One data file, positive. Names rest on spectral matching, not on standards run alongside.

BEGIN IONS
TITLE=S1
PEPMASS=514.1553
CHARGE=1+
173.092 4
169.049 70 C8H9O4+
167.034 29 C8H7O4+
151.039 100 C8H7O3+
139.038 5
125.855 4
70.046 4
END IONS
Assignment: Ion C22H28NO13+, likely [M+NH4]+ of C22H24O13; structure open. Likely class: Tannins. Estimated probability 0.99. Elutes at 250 s.
Possible structures for C22H24O13 [M+NH4]+ (probability): COc1cc(C(=O)Oc2cc(OC3OC(CO)C(O)C(O)C3O)cc(O)c2CC(=O)O)ccc1O (12%); none of these (88%)

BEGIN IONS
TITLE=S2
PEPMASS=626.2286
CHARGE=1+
493.245 9
315.722 8
193.050 11 C10H9O4+
163.060 31 C6H11O5+
145.050 100 C6H9O4+
129.147 8
127.039 38 C6H7O3+
97.029 11 C5H5O2+
91.039 9 C3H7O3+
85.029 58 C4H5O2+
END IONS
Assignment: Ion formula C25H40NO17+; adduct and structure open. Estimated probability 0.91. Elutes at 243 s.

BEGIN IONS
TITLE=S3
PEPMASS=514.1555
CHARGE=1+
313.121 1
313.090 1
295.082 2
169.049 62 C8H9O4+
167.034 24 C8H7O4+
151.039 100 C8H7O3+
145.050 1
139.039 6 C7H7O3+
125.060 3
85.029 2
END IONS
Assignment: Ion C22H28NO13+, likely [M+NH4]+ of C22H24O13; structure open. Estimated probability 0.99. Elutes at 248 s.
Possible structures for C22H24O13 [M+NH4]+ (probability): COc1cc(C(=O)Oc2cc(OC3OC(CO)C(O)C(O)C3O)cc(O)c2CC(=O)O)ccc1O (12%); none of these (88%)

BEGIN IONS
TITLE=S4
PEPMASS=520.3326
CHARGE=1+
503.307 15 C22H47O12+ loss of NH3
283.175 3
221.139 5 C10H21O5+
177.112 29 C8H17O4+
175.096 3 C8H15O4+
147.044 3
133.086 84 C6H13O3+
131.070 4 C6H11O3+
89.060 100 C4H9O2+
87.045 7 C4H7O2+
END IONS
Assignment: undecaethylene glycol, C22H46O12, [M+NH4]+, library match (level 2). SMILES OCCOCCOCCOCCOCCOCCOCCOCCOCCOCCOCCO. (Organooxygen compounds). Elutes at 245 s.

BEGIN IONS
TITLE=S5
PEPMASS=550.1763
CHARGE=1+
249.060 100 C9H13O8+
231.050 13 C9H11O7+
203.055 8 C8H11O6+
135.029 11 C4H7O5+
133.050 7 C5H9O4+
127.039 3
115.039 54 C5H7O3+
97.029 22 C5H5O2+
89.024 13 C3H5O3+
85.029 40 C4H5O2+
END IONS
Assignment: Best ion formula, uncertain: C22H32NO15+. Estimated probability 0.62. Elutes at 244 s.

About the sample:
Organism or sample type: Vaccinium macrocarpon
Instrument: Orbitrap Fusion
Material: flower
Setting: botanical garden, adult live plants
Project: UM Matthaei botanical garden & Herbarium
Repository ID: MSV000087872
